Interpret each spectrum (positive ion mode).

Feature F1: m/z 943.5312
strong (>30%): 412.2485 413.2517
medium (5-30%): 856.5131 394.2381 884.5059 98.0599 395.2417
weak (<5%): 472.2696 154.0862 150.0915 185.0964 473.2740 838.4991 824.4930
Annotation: Unassigned. RT = 593 s

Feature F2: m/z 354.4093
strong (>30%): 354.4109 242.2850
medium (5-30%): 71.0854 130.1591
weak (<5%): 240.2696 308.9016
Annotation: The ion is C24H52N+. RT = 596 s.
Fragment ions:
m/z 71.0854 C5H11+
m/z 130.1591 C8H20N+
m/z 242.2850 C16H36N+
m/z 354.4109 precursor

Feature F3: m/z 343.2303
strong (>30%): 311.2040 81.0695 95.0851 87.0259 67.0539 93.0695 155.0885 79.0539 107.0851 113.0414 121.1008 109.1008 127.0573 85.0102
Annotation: Formula only (level 4): C19H34O3S, [M+H]+. RT = 595 s.
Fragment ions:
m/z 67.0539 C5H7+
m/z 79.0539 C6H7+
m/z 81.0695 C6H9+
m/z 85.0102 C4H5S+
m/z 87.0259 C4H7S+
m/z 93.0695 C7H9+
m/z 95.0851 C7H11+
m/z 107.0851 C8H11+
m/z 109.1008 C8H13+
m/z 113.0414 C6H9S+
m/z 121.1008 C9H13+
m/z 127.0573 C7H11S+
m/z 155.0885 C9H15S+
m/z 311.2040 C18H31O2S+

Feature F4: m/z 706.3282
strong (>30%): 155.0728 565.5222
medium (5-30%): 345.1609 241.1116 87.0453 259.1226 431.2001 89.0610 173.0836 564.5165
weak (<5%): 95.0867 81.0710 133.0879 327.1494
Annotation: Unknown. RT = 589 s

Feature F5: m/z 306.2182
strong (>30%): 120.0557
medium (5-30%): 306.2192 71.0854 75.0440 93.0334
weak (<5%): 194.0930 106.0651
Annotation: C17H28N3O2+; most likely C17H27N3O2 as [M+H]+. No structure assigned. RT = 596 s.
Chance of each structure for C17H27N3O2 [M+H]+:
CCCCC(CC)COCC(O)Cn1nnc2ccccc21 (in silico), p=15%
something else, p=85%
Fragment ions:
m/z 71.0854 C5H11+
m/z 75.0440 C3H7O2+
m/z 93.0334 C6H5O+
m/z 120.0557 C6H6N3+
m/z 306.2192 precursor

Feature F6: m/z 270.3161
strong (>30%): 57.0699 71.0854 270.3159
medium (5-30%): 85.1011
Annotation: The ion is C18H40N+. Class: Organonitrogen compounds. RT = 602 s.
Fragment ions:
m/z 57.0699 C4H9+
m/z 71.0854 C5H11+
m/z 85.1011 C6H13+
m/z 270.3159 precursor

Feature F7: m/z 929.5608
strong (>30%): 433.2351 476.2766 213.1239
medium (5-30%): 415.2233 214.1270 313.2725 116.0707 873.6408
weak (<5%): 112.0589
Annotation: The ion is C42H88N2NaO14P2+. Class: Glycerophospholipids. RT = 617 s.
Fragment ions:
m/z 116.0707 C5H10NO2+
m/z 313.2725 C19H37O3+

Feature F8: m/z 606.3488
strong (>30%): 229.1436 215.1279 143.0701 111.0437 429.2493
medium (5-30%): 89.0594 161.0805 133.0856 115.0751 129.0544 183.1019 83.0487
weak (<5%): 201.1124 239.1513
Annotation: C29H52NO12+; most likely C29H48O12 as [M+NH4]+. No structure assigned. Class: Carboxylic acids and derivatives. RT = 598 s.
Fragment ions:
m/z 83.0487 C5H7O+
m/z 89.0594 C4H9O2+
m/z 111.0437 C6H7O2+
m/z 115.0751 C6H11O2+
m/z 129.0544 C6H9O3+
m/z 133.0856 C6H13O3+
m/z 143.0701 C7H11O3+
m/z 161.0805 C7H13O4+
m/z 183.1019 C10H15O3+
m/z 201.1124 C10H17O4+
m/z 215.1279 C11H19O4+
m/z 229.1436 C12H21O4+
m/z 429.2493 C22H37O8+

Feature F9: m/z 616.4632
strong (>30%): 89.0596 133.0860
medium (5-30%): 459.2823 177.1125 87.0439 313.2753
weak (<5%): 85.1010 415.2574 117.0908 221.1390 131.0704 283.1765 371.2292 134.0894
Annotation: C30H66NO11+; most likely C30H62O11 as [M+NH4]+. No structure assigned. Class: Organooxygen compounds. RT = 605 s.
Chance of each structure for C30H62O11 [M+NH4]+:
CCCCCCCCCCOCCOCCOCCOCCOCCOCCOCCOCCOCCOCCO, p=60%
something else, p=40%
Fragment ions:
m/z 85.1010 C6H13+
m/z 87.0439 C4H7O2+
m/z 89.0596 C4H9O2+
m/z 133.0860 C6H13O3+
m/z 177.1125 C8H17O4+

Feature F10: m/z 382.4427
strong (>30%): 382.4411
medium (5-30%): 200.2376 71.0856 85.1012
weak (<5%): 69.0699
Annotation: The ion is C26H56N+. Class: Organonitrogen compounds. RT = 613 s.
Fragment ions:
m/z 71.0856 C5H11+
m/z 85.1012 C6H13+
m/z 200.2376 C13H30N+
m/z 382.4411 precursor

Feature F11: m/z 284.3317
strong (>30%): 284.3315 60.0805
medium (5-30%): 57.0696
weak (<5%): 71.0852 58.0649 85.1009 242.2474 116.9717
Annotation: cetrimonium, C19H42N, [M]+, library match (level 2). SMILES CCCCCCCCCCCCCCCC[N+](C)(C)C Chain, branch and double-bond positions are not determined. Compound class: Organic nitrogen compounds / Organonitrogen compounds. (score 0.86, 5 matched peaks). RT = 589 s.
Fragment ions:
m/z 57.0696 C4H9+
m/z 58.0649 C3H8N+
m/z 60.0805 C3H10N+
m/z 71.0852 C5H11+
m/z 85.1009 C6H13+
m/z 284.3315 precursor

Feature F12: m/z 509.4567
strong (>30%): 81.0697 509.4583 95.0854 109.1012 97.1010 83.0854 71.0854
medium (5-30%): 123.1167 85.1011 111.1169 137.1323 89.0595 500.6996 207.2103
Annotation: Ion formula probably C32H61O4+. RT = 596 s.
Fragment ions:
m/z 71.0854 C5H11+
m/z 81.0697 C6H9+
m/z 83.0854 C6H11+
m/z 85.1011 C6H13+
m/z 95.0854 C7H11+
m/z 97.1010 C7H13+
m/z 109.1012 C8H13+
m/z 111.1169 C8H15+
m/z 123.1167 C9H15+
m/z 137.1323 C10H17+
m/z 207.2103 C15H27+
m/z 509.4583 precursor

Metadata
Organism: Burkholderia
MS platform: Orbitrap ID-X
Preparation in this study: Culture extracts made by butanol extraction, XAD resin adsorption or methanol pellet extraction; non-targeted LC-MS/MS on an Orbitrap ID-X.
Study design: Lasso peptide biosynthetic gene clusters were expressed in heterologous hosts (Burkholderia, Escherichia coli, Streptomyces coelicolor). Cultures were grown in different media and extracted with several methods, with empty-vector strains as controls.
This injection: method: Orbitrap ID-X LC-MS/MS; extract: methanol pellet extraction; medium: M9
Title: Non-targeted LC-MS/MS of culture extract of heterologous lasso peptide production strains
